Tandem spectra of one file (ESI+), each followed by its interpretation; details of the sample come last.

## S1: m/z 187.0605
(69.0344, 41%) = C4H5O+
(71.0499, 9%) = C4H7O+
(80.0503, 12%)
(81.0343, 100%) = C5H5O+
(83.0864, 16%)
(85.0292, 41%) = C4H5O2+
(88.0223, 33%)
(95.0501, 9%) = C6H7O+ (loss of C2H4O4)
(97.0292, 11%) = C5H5O2+ (loss of C3H6O3)
(99.0449, 11%) = C5H7O2+ (loss of C3H4O3)
(105.0707, 11%)
(109.0292, 24%) = C6H5O2+ (loss of C2H6O3)
(127.0396, 25%) = C6H7O3+ (loss of C2H4O2)
(128.0711, 15%)
(159.0808, 12%)
(160.0759, 9%)
(170.0817, 18%)
(187.0604, 41%) = C8H11O5+ precursor
Identity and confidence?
The ion is C8H11O5+. Retention 10.4 min.
Chance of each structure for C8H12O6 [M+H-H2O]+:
CC(=O)OC1C(O)C2COC(O2)C1O (13%)
CC(=O)OC1C2OCC(O2)C(O)C1O (12%)
not listed (75%)

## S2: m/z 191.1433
(91.0549, 6%) = C7H7+
(95.0863, 15%) = C7H11+ (loss of C6H8O)
(97.0654, 8%) = C6H9O+ (loss of C7H10)
(105.0706, 22%) = C8H9+ (loss of C5H10O)
(107.0862, 11%) = C8H11+ (loss of C5H8O)
(119.0860, 8%) = C9H11+ (loss of C4H8O)
(121.1016, 12%) = C9H13+ (loss of C4H6O)
(131.0498, 11%)
(131.0860, 22%) = C10H11+ (loss of C3H8O)
(133.0654, 20%) = C9H9O+ (loss of C4H10)
(133.1017, 100%) = C10H13+ (loss of C3H6O)
(134.1049, 15%)
(145.1015, 9%) = C11H13+ (loss of C2H6O)
(147.1171, 8%) = C11H15+ (loss of C2H4O)
(149.1333, 9%) = C11H17+ (loss of C2H2O)
(173.1330, 53%) = C13H17+ (loss of H2O)
(174.1362, 10%)
(191.1435, 44%) = C13H19O+ precursor
Identity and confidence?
The ion is C13H19O+. Retention 9.9 min.

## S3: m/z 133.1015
(60.0452, 2%)
(70.0660, 3%)
(79.0551, 4%) = C6H7+ (loss of C4H6)
(88.0765, 4%)
(91.0549, 20%) = C7H7+ (loss of C3H6)
(92.0583, 2%)
(93.0706, 3%) = C7H9+ (loss of C3H4)
(98.0606, 2%)
(103.0548, 2%)
(105.0705, 65%) = C8H9+ (loss of C2H4)
(106.0657, 3%)
(106.0737, 8%)
(115.0548, 2%)
(116.0712, 4%)
(117.0705, 2%)
(118.0786, 3%)
(131.0860, 5%)
(133.1016, 100%) = C10H13+ precursor
What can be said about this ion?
The ion is C10H13+. Class: Benzene and substituted derivatives. Retention 10.1 min.

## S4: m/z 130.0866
(56.0504, 2%)
(57.0708, 2%)
(67.0551, 4%)
(70.0660, 3%)
(73.0657, 2%)
(74.0973, 3%)
(83.0499, 3%)
(84.0451, 3%)
(84.0815, 100%) = C5H10N+ (loss of CH2O2)
(85.0655, 3%)
(85.0848, 10%)
(91.0550, 7%)
(95.0499, 5%) = C6H7O+ (loss of H2O + NH3)
(103.0549, 21%)
(112.0764, 3%)
(113.0605, 3%)
(116.0627, 2%)
(130.0868, 45%) = C6H12NO2+ precursor
Annotation?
Ion C6H12NO2+, likely [M+H]+ of C6H11NO2; structure open. Retention 10.2 min.

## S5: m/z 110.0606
(55.0187, 1%) = C3H3O+ (loss of C3H5N)
(55.0552, 4%) = C4H7+ (loss of C2HNO)
(65.0394, 2%) = C5H5+ (loss of CH3NO)
(67.0424, 1%)
(67.0551, 1%) = C5H7+ (loss of HNCO)
(68.0503, 2%) = C4H6N+ (loss of C2H2O)
(69.0343, 1%) = C4H5O+ (loss of C2H3N)
(69.0455, 1%)
(69.0706, 1%)
(80.0503, 1%) = C5H6N+ (loss of CH2O)
(82.0659, 6%) = C5H8N+ (loss of CO)
(83.0499, 9%) = C5H7O+ (loss of HCN)
(83.0608, 2%)
(93.0455, 2%)
(93.0704, 1%)
(94.0293, 1%) = C5H4NO+ (loss of CH4)
(110.0607, 100%) = C6H8NO+ precursor
What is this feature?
The ion is C6H8NO+. Retention 10.4 min.

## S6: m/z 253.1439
(67.0551, 28%) = C5H7+
(79.0550, 19%) = C6H7+
(81.0343, 27%) = C5H5O+
(81.0707, 44%) = C6H9+
(85.0292, 29%) = C4H5O2+
(91.0550, 18%) = C7H7+
(93.0705, 34%) = C7H9+
(95.0862, 33%) = C7H11+
(98.9850, 23%)
(105.0705, 17%) = C8H9+
(107.0863, 31%) = C8H11+
(109.0655, 17%) = C7H9O+
(109.1019, 26%) = C8H13+
(119.0862, 19%) = C9H11+
(121.1019, 34%) = C9H13+
(207.1383, 28%) = C13H19O2+ (loss of CH2O2)
(235.1329, 33%)
(253.1432, 100%) = C14H21O4+ precursor
Identity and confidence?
The ion is C14H21O4+. Retention 10.5 min.

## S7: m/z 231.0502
(62.0610, 13%)
(69.0344, 32%) = C4H5O+
(69.0705, 4%) = C5H9+
(71.0499, 6%) = C4H7O+
(81.0342, 37%) = C5H5O+
(81.0705, 5%) = C6H9+
(85.0292, 14%) = C4H5O2+
(87.0084, 19%) = C3H3O3+
(97.0291, 100%) = C5H5O2+
(98.0325, 8%)
(99.0448, 12%) = C5H7O2+
(105.0189, 20%) = C3H5O4+
(109.0290, 23%) = C6H5O2+
(127.0395, 27%) = C6H7O3+
(135.1170, 5%)
(167.1070, 4%)
(174.1280, 8%)
(213.0670, 5%)
What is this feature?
The ion is C9H11O7+. Retention 10.1 min.
Chance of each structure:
O=C(O)CC(=O)OCC1OC(O)C(O)C(O)C1O as [M+H-2H2O]+ (12%)
O=C(O)CC(=O)OC1C(O)C(O)OC(CO)C1O as [M+H-2H2O]+ (7%)
O=C1CC(=O)OC2C(O)C(O)OC(CO1)C2O as [M+H-H2O]+ (5%)
not listed (76%)

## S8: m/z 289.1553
(91.0548, 1%)
(93.0706, 1%)
(124.0762, 3%)
(136.0761, 50%) = C8H10NO+
(137.0797, 4%)
(138.0917, 35%) = C8H12NO+
(139.0954, 3%)
(140.0709, 1%)
(152.0710, 7%) = C8H10NO2+
(164.0710, 100%) = C9H10NO2+
(165.0746, 11%)
(200.1077, 4%) = C13H14NO+ (loss of C3H7NO2)
(212.1077, 3%)
(226.1236, 1%)
(230.1180, 2%)
(289.1552, 2%) = C16H21N2O3+ precursor
Identity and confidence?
The ion is C16H21N2O3+. Retention 10.1 min.

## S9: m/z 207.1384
(81.0707, 28%) = C6H9+
(84.9604, 71%)
(91.0550, 25%) = C7H7+
(102.9710, 28%)
(105.0705, 26%) = C8H9+
(107.0862, 44%) = C8H11+
(109.0656, 20%) = C7H9O+ (loss of C6H10O)
(120.9814, 30%)
(121.0654, 34%) = C8H9O+ (loss of C5H10O)
(123.0810, 25%) = C8H11O+ (loss of C5H8O)
(135.0448, 21%) = C8H7O2+ (loss of C5H12)
(143.9973, 39%)
(147.1172, 30%) = C11H15+ (loss of C2H4O2)
(149.0967, 33%) = C10H13O+ (loss of C3H6O)
(151.0759, 100%) = C9H11O2+ (loss of C4H8)
(165.1279, 22%) = C11H17O+ (loss of C2H2O)
(190.0862, 23%)
(207.1379, 52%) = C13H19O2+ precursor
What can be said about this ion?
The ion is C13H19O2+. Retention 10.4 min.
Chance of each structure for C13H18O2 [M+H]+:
CC1=CCC2(O1)C(C)=CC(=O)CC2(C)C (24%)
4-Oxo-b-ionone, CC(=O)C=CC1=C(C)C(=O)CCC1(C)C (5%)
3,5,5-trimethyl-4-[(E)-3-oxobut-1-enyl]cyclohex-3-en-1-one, CC(=O)C=CC1=C(C)CC(=O)CC1(C)C (4%)
not listed (67%)

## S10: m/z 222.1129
(58.0661, 45%) = C3H8N+
(81.0707, 25%) = C6H9+
(91.0549, 31%) = C7H7+
(93.0706, 25%) = C7H9+
(95.0863, 29%) = C7H11+
(105.0706, 88%) = C8H9+
(107.0862, 17%) = C8H11+
(119.0498, 46%) = C8H7O+
(135.0444, 23%) = C8H7O2+ (loss of C4H9NO)
(136.0761, 65%) = C8H10NO+ (loss of C4H6O2)
(149.0235, 17%) = C8H5O3+ (loss of C4H11N)
(163.0394, 17%) = C9H7O3+ (loss of C3H9N)
(178.1229, 34%) = C11H16NO+ (loss of CO2)
(190.0265, 24%)
(204.1020, 36%)
(205.0985, 19%)
(208.0372, 17%)
(222.1129, 100%) = C12H16NO3+ precursor
Annotation?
The ion is C12H16NO3+. Retention 10.3 min.

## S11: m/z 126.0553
(53.0394, 1%)
(69.0342, 1%)
(70.0658, 1%)
(71.0499, 1%)
(80.0503, 5%) = C5H6N+ (loss of CH2O2)
(81.0342, 4%) = C5H5O+ (loss of CH3NO)
(98.0607, 1%)
(108.0450, 37%) = C6H6NO+ (loss of H2O)
(109.0290, 2%) = C6H5O2+ (loss of NH3)
(109.0483, 5%)
(109.0768, 1%)
(126.0555, 100%) = C6H8NO2+ precursor
Annotation?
The ion is C6H8NO2+. Retention 10.0 min.

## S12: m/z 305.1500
(91.0549, 1%)
(108.0814, 1%)
(109.1021, 1%)
(122.0607, 4%)
(124.0762, 9%) = C7H10NO+
(136.0761, 100%) = C8H10NO+
(137.0796, 9%)
(140.0711, 1%)
(152.0710, 23%) = C8H10NO2+
(153.0747, 2%)
(164.0710, 100%) = C9H10NO2+
(165.0746, 11%)
(170.0817, 7%) = C8H12NO3+
(182.0817, 23%) = C9H12NO3+
(183.0852, 3%)
(287.1398, 13%) = C16H19N2O3+ (loss of H2O)
(288.1440, 3%)
(305.1501, 6%) = C16H21N2O4+ precursor
What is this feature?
The ion is C16H21N2O4+. Retention 10.0 min.

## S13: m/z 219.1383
(81.0707, 22%) = C6H9+
(91.0550, 35%) = C7H7+
(93.0706, 18%) = C7H9+
(105.0705, 37%) = C8H9+
(117.0705, 31%) = C9H9+
(119.0862, 43%) = C9H11+
(131.0861, 35%) = C10H11+ (loss of C4H8O2)
(133.1016, 46%) = C10H13+ (loss of C4H6O2)
(145.1017, 33%) = C11H13+ (loss of C3H6O2)
(147.0809, 100%) = C10H11O+ (loss of C4H8O)
(148.0845, 17%)
(159.1173, 65%) = C12H15+ (loss of C2H4O2)
(163.1120, 24%) = C11H15O+ (loss of C3H4O)
(173.1330, 35%) = C13H17+ (loss of CH2O2)
(189.0912, 19%) = C12H13O2+ (loss of C2H6)
(201.0547, 19%)
(201.1280, 35%) = C14H17O+ (loss of H2O)
(219.1387, 83%) = C14H19O2+ precursor
Annotation?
The ion is C14H19O2+. Retention 10.3 min.

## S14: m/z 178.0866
(55.0188, 4%) = C3H3O+
(88.0223, 6%)
(91.0550, 27%) = C7H7+ (loss of C3H5NO2)
(105.0705, 7%) = C8H9+ (loss of C2H3NO2)
(109.0654, 3%) = C7H9O+ (loss of C3H3NO)
(119.0498, 41%) = C8H7O+ (loss of C2H5NO)
(119.0861, 4%) = C9H11+ (loss of CHNO2)
(133.0656, 5%) = C9H9O+ (loss of CH3NO)
(133.1018, 4%)
(134.0606, 4%) = C8H8NO+ (loss of C2H4O)
(136.0766, 3%) = C8H10NO+ (loss of C2H2O)
(137.0604, 4%) = C8H9O2+ (loss of C2H3N)
(147.0445, 38%) = C9H7O2+ (loss of CH5N)
(150.0918, 4%) = C9H12NO+ (loss of CO)
(151.0760, 11%) = C9H11O2+ (loss of HCN)
(160.0761, 14%) = C10H10NO+ (loss of H2O)
(161.0601, 11%) = C10H9O2+ (loss of NH3)
(178.0868, 100%) = C10H12NO2+ precursor
Best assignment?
The ion is C10H12NO2+. Retention 9.7 min.

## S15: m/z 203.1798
(69.0707, 27%) = C5H9+
(81.0707, 11%) = C6H9+
(84.0452, 17%)
(85.0291, 11%)
(93.0706, 9%) = C7H9+
(95.0863, 27%) = C7H11+
(105.0705, 70%) = C8H9+ (loss of C7H14)
(109.1018, 18%) = C8H13+ (loss of C7H10)
(119.0862, 19%) = C9H11+ (loss of C6H12)
(121.1017, 11%) = C9H13+ (loss of C6H10)
(126.0555, 15%)
(133.1017, 26%) = C10H13+ (loss of C5H10)
(144.0661, 11%)
(147.1172, 60%) = C11H15+ (loss of C4H8)
(148.1208, 11%)
(158.0969, 15%)
(162.0766, 9%)
(203.1801, 100%) = C15H23+ precursor
What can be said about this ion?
The ion is C15H23+. Retention 10.3 min.

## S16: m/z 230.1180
(69.0336, 5%) = C4H5O+
(72.0808, 2%)
(81.0342, 3%)
(85.0292, 3%)
(87.0085, 1%)
(91.0551, 2%)
(97.0291, 5%) = C5H5O2+
(99.0450, 1%)
(108.0449, 1%)
(109.0290, 2%)
(121.0655, 1%)
(127.0397, 2%)
(134.0607, 1%)
(196.0767, 1%)
(197.0844, 4%)
(212.1077, 100%) = C14H14NO+ (loss of H2O)
(213.1110, 20%)
(230.1185, 11%) = C14H16NO2+ precursor
Annotation?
Ion C14H16NO2+, likely [M+H]+ of C14H15NO2; structure open. Retention 9.7 min.
Chance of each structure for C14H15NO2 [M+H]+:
4-[(2-hydroxy-2-phenylethyl)amino]phenol, Oc1ccc(NCC(O)c2ccccc2)cc1 (19%)
not listed (81%)

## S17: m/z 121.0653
(53.0395, 10%) = C4H5+ (loss of C4H4O)
(55.0187, 2%)
(67.0551, 6%) = C5H7+ (loss of C3H2O)
(79.0550, 23%) = C6H7+ (loss of C2H2O)
(80.0503, 2%)
(81.0338, 2%)
(91.0550, 37%) = C7H7+ (loss of CH2O)
(92.0583, 3%)
(93.0453, 5%)
(93.0706, 75%) = C7H9+ (loss of CO)
(94.0420, 4%)
(94.0659, 12%)
(94.0739, 8%)
(95.0499, 9%) = C6H7O+ (loss of C2H2)
(103.0549, 43%) = C8H7+ (loss of H2O)
(104.0580, 6%)
(105.0705, 23%)
(121.0652, 100%) = C8H9O+ precursor
Which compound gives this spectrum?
The ion is C8H9O+. Class: Benzene and substituted derivatives. Retention 10.6 min.

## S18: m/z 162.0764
(58.0296, 19%) = C2H4NO+
(60.0453, 52%) = C2H6NO+
(69.0343, 13%) = C4H5O+ (loss of C2H7NO3)
(72.0452, 9%) = C3H6NO+ (loss of C3H6O3)
(81.0343, 9%) = C5H5O+ (loss of CH7NO3)
(84.0451, 13%) = C4H6NO+ (loss of C2H6O3)
(85.0292, 51%) = C4H5O2+ (loss of C2H7NO2)
(86.0245, 40%) = C3H4NO2+ (loss of C3H8O2)
(97.0291, 16%) = C5H5O2+ (loss of CH7NO2)
(98.0608, 27%) = C5H8NO+ (loss of CH2O2 + H2O)
(103.0549, 19%)
(107.0863, 8%)
(116.0712, 28%) = C5H10NO2+ (loss of CH2O2)
(126.0556, 28%) = C6H8NO2+ (loss of 2 H2O)
(131.0497, 43%)
(144.0660, 100%) = C6H10NO3+ (loss of H2O)
(145.0691, 12%)
(162.0768, 52%) = C6H12NO4+ precursor
What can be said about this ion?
The ion is C6H12NO4+. Retention 10.1 min.
Chance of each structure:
2-amino-3,4,5,6-tetrahydroxyhexanal, NC(C=O)C(O)C(O)C(O)CO as [M+H-H2O]+ (11%)
Glucosamine, NC1C(O)OC(CO)C(O)C1O as [M+H-H2O]+ (5%)
3-amino-2,3-dideoxy-scyllo-inosose, NC1CC(=O)C(O)C(O)C1O as [M+H]+ (3%)
not listed (81%)

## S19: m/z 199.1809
(71.0501, 4%) = C4H7O+
(72.0453, 7%) = C3H6NO+
(74.0973, 100%) = C4H12N+
(75.1006, 6%)
(83.0863, 10%) = C6H11+
(93.0709, 4%) = C7H9+
(97.0656, 4%) = C6H9O+
(100.0764, 31%) = C5H10NO+ (loss of C6H13N)
(109.0767, 4%) = C6H9N2+ (loss of C5H14O)
(121.0766, 7%)
(135.0921, 6%)
(136.0759, 4%)
(139.0757, 4%)
(146.9619, 6%)
(163.0870, 14%)
(181.0996, 8%)
(182.0807, 5%)
(199.1811, 33%) = C11H23N2O+ precursor
Best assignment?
Ion C11H23N2O+, likely [M+H]+ of C11H22N2O; structure open. Retention 9.8 min.
Chance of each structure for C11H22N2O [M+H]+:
3-cyclohexyl-1,1-diethylurea, CCN(CC)C(=O)NC1CCCCC1 (16%)
3-(cyclopentylmethyl)-1,1-diethylurea, CCN(CC)C(=O)NCC1CCCC1 (5%)
not listed (79%)

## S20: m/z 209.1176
(95.0498, 11%) = C6H7O+
(121.0654, 15%) = C8H9O+ (loss of C4H8O2)
(135.0810, 8%) = C9H11O+ (loss of C3H6O2)
(149.0604, 11%) = C9H9O2+ (loss of C3H8O)
(149.0965, 16%) = C10H13O+ (loss of C2H4O2)
(151.0758, 13%) = C9H11O2+ (loss of C3H6O)
(153.0548, 10%) = C8H9O3+ (loss of C4H8)
(162.0682, 9%) = C10H10O2+•
(163.0757, 15%) = C10H11O2+ (loss of C2H6O)
(166.0628, 12%) = C9H10O3+•
(168.0786, 22%) = C9H12O3+•
(177.0914, 10%) = C11H13O2+ (loss of CH4O)
(178.0994, 43%) = C11H14O2+•
(179.0708, 16%) = C10H11O3+ (loss of C2H6)
(181.0863, 53%) = C10H13O3+ (loss of C2H4)
(182.0902, 9%)
(194.0944, 48%) = C11H14O3+•
(209.1178, 100%) = C12H17O3+ precursor
What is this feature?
The ion is C12H17O3+. Retention 10.0 min.
Chance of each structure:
alpha-Asarone, CC=Cc1cc(OC)c(OC)cc1OC as [M+H]+ (10%)
Isoelemicin, CC=Cc1cc(OC)c(OC)c(OC)c1 as [M+H]+ (10%)
1-(3,4,5-trimethoxyphenyl)propan-2-ol, COc1cc(CC(C)O)cc(OC)c1OC as [M+H-H2O]+ (in silico) (3%)
not listed (77%)

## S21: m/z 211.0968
(57.0344, 100%) = C3H5O+
(67.0551, 19%) = C5H7+
(69.0706, 15%) = C5H9+
(71.0500, 22%) = C4H7O+
(79.0551, 13%) = C6H7+
(81.0707, 44%) = C6H9+
(91.0549, 22%) = C7H7+
(95.0863, 22%) = C7H11+
(97.0655, 16%) = C6H9O+
(98.0609, 18%)
(113.0603, 24%) = C6H9O2+ (loss of C5H6O2)
(147.1173, 13%)
(165.1278, 19%)
(175.1121, 15%)
(193.1224, 19%)
(194.0818, 14%)
(194.1545, 18%)
(211.0958, 15%) = C11H15O4+ precursor
What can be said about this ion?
The ion is C11H15O4+. Retention 10.2 min.

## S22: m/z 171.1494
(55.0552, 7%) = C4H7+
(70.0660, 4%) = C4H8N+
(72.0452, 74%) = C3H6NO+ (loss of C6H13N)
(81.0342, 5%) = C5H5O+ (loss of C4H14N2)
(83.0862, 19%) = C6H11+ (loss of C3H8N2O)
(85.0291, 4%)
(89.0717, 86%) = C3H9N2O+ (loss of C6H10)
(90.0747, 4%)
(98.0607, 8%) = C5H8NO+ (loss of C4H11N)
(111.0561, 6%)
(126.0555, 40%)
(126.0917, 5%) = C7H12NO+ (loss of C2H7N)
(144.0661, 4%)
(148.9774, 7%)
(153.0650, 5%)
(153.1023, 4%)
(154.0869, 5%)
(171.1496, 100%) = C9H19N2O+ precursor
Which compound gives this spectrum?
Ion C9H19N2O+, likely [M+H]+ of C9H18N2O; structure open. Retention 10.1 min.
Chance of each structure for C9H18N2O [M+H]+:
3-Cyclohexyl-1,1-dimethylurea, CN(C)C(=O)NC1CCCCC1 (20%)
not listed (80%)

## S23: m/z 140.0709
(67.0551, 18%) = C5H7+ (loss of C2H3NO2)
(69.0344, 17%) = C4H5O+ (loss of C3H5NO)
(81.0344, 15%) = C5H5O+ (loss of C2H5NO)
(81.0707, 23%) = C6H9+ (loss of CHNO2)
(94.0659, 19%) = C6H8N+ (loss of CH2O2)
(95.0499, 11%) = C6H7O+ (loss of CH3NO)
(95.0613, 14%)
(95.0863, 30%)
(97.0656, 10%) = C6H9O+ (loss of HNCO)
(98.0609, 11%) = C5H8NO+ (loss of C2H2O)
(98.9850, 27%)
(112.0766, 13%) = C6H10NO+ (loss of CO)
(116.9728, 11%)
(122.0607, 42%) = C7H8NO+ (loss of H2O)
(123.0559, 26%)
(123.0918, 13%)
(125.0237, 13%)
(140.0708, 100%) = C7H10NO2+ precursor
Which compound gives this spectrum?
The ion is C7H10NO2+. Retention 10.4 min.

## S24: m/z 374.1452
(85.0291, 29%) = C4H5O2+
(86.0972, 11%)
(97.0290, 14%) = C5H5O2+
(105.0188, 12%) = C3H5O4+
(107.0497, 11%) = C7H7O+
(127.0396, 25%) = C6H7O3+
(131.0495, 17%) = C9H7O+
(137.0601, 100%) = C8H9O2+
(145.0498, 15%) = C6H9O4+
(151.0393, 11%) = C8H7O3+
(163.0757, 22%) = C10H11O2+
(167.0709, 23%) = C9H11O3+
(207.0654, 11%) = C11H11O4+
(215.0708, 22%) = C13H11O3+
(231.0502, 12%) = C9H11O7+
(233.0813, 20%) = C13H13O4+
(321.1118, 11%)
(339.1234, 25%)
Annotation?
Ion C16H24NO9+, likely [M+NH4]+ of C16H20O9; structure open. Retention 10.3 min.

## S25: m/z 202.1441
(60.0817, 23%) = C3H10N+
(69.0709, 33%) = C5H9+
(81.0707, 35%) = C6H9+
(93.0706, 29%) = C7H9+
(95.0863, 51%) = C7H11+
(97.0292, 32%) = C5H5O2+
(105.0705, 40%) = C8H9+ (loss of C2H11NO3)
(107.0862, 29%) = C8H11+ (loss of C2H9NO3)
(109.1016, 25%) = C8H13+ (loss of C2H7NO3)
(119.0862, 48%) = C9H11+ (loss of CH9NO3)
(121.1018, 54%) = C9H13+ (loss of CH7NO3)
(131.0860, 34%) = C10H11+ (loss of H9NO3)
(133.1017, 38%)
(139.1124, 30%) = C9H15O+ (loss of CH5NO2)
(147.1173, 65%)
(159.1175, 30%)
(184.1337, 100%) = C10H18NO2+ (loss of H2O)
(185.1341, 39%)
Best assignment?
The ion is C10H20NO3+. Retention 10.2 min.

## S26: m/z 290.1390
(103.0397, 18%) = C4H7O3+
(141.0702, 7%) = C11H9+
(156.0816, 11%) = C11H10N+
(167.0738, 8%)
(168.0811, 9%) = C12H10N+
(169.0763, 7%)
(182.0974, 10%) = C13H12N+
(188.1078, 15%) = C12H14NO+
(200.1076, 85%) = C13H14NO+ (loss of C3H6O3)
(201.1109, 14%)
(212.1077, 69%) = C14H14NO+ (loss of C2H6O3)
(213.1114, 12%)
(226.1230, 19%) = C15H16NO+ (loss of CH2O2 + H2O)
(228.1023, 8%) = C14H14NO2+ (loss of C2H6O2)
(230.1183, 39%) = C14H16NO2+ (loss of C2H4O2)
(254.1182, 9%) = C16H16NO2+ (loss of 2 H2O)
(272.1280, 8%)
(290.1394, 100%) = C16H20NO4+ precursor
What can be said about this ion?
The ion is C16H20NO4+. Retention 9.9 min.

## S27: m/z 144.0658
(69.0343, 14%) = C4H5O+ (loss of C2H5NO2)
(70.0660, 12%) = C4H8N+ (loss of C2H2O3)
(71.0500, 6%) = C4H7O+ (loss of C2H3NO2)
(80.0502, 6%) = C5H6N+ (loss of CH2O2 + H2O)
(81.0342, 11%) = C5H5O+ (loss of CH5NO2)
(84.0452, 14%) = C4H6NO+ (loss of C2H4O2)
(85.0291, 32%) = C4H5O2+ (loss of C2H5NO)
(86.0243, 6%) = C3H4NO2+ (loss of C3H6O)
(96.0450, 12%) = C5H6NO+ (loss of CH4O2)
(97.0291, 17%) = C5H5O2+ (loss of CH5NO)
(98.0607, 38%) = C5H8NO+ (loss of CH2O2)
(98.0971, 19%)
(99.0447, 15%) = C5H7O2+ (loss of CH3NO)
(117.0705, 6%)
(121.9666, 13%)
(126.0554, 26%) = C6H8NO2+ (loss of H2O)
(127.0396, 8%) = C6H7O3+ (loss of NH3)
(144.0659, 100%) = C6H10NO3+ precursor
Annotation?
The ion is C6H10NO3+. Retention 10.1 min.

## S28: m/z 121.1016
(53.0395, 5%) = C4H5+ (loss of C5H8)
(55.0551, 4%)
(65.0395, 4%) = C5H5+ (loss of C4H8)
(67.0552, 8%) = C5H7+ (loss of C4H6)
(79.0551, 39%) = C6H7+ (loss of C3H6)
(80.0503, 5%)
(80.0584, 5%)
(91.0550, 35%) = C7H7+ (loss of C2H6)
(93.0455, 8%)
(93.0706, 100%) = C7H9+ (loss of C2H4)
(94.0423, 7%)
(94.0659, 17%)
(94.0740, 12%)
(95.0499, 9%)
(103.0549, 22%)
(105.0706, 50%) = C8H9+ (loss of CH4)
(119.0863, 4%)
(121.1018, 60%) = C9H13+ precursor
Best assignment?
The ion is C9H13+. Retention 10.4 min.

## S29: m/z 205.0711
(61.0293, 13%) = C2H5O2+
(69.0344, 63%) = C4H5O+
(73.0292, 11%) = C3H5O2+
(81.0342, 56%) = C5H5O+
(85.0292, 100%) = C4H5O2+
(88.0223, 13%)
(97.0292, 49%) = C5H5O2+
(99.0448, 17%) = C5H7O2+
(105.0707, 11%)
(107.0499, 9%) = C7H7O+ (loss of CH6O5)
(109.0290, 36%) = C6H5O2+ (loss of C2H8O4)
(116.0534, 38%)
(127.0395, 46%) = C6H7O3+ (loss of C2H6O3)
(135.0683, 24%)
(149.0238, 35%)
(160.0759, 8%)
(187.0610, 11%) = C8H11O5+ (loss of H2O)
(188.0713, 19%)
Best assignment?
The ion is C8H13O6+. Retention 9.8 min.

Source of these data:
Organism or sample type: Cyrtopodium glutiniferum
MS platform: Q Exactive Plus
Preparation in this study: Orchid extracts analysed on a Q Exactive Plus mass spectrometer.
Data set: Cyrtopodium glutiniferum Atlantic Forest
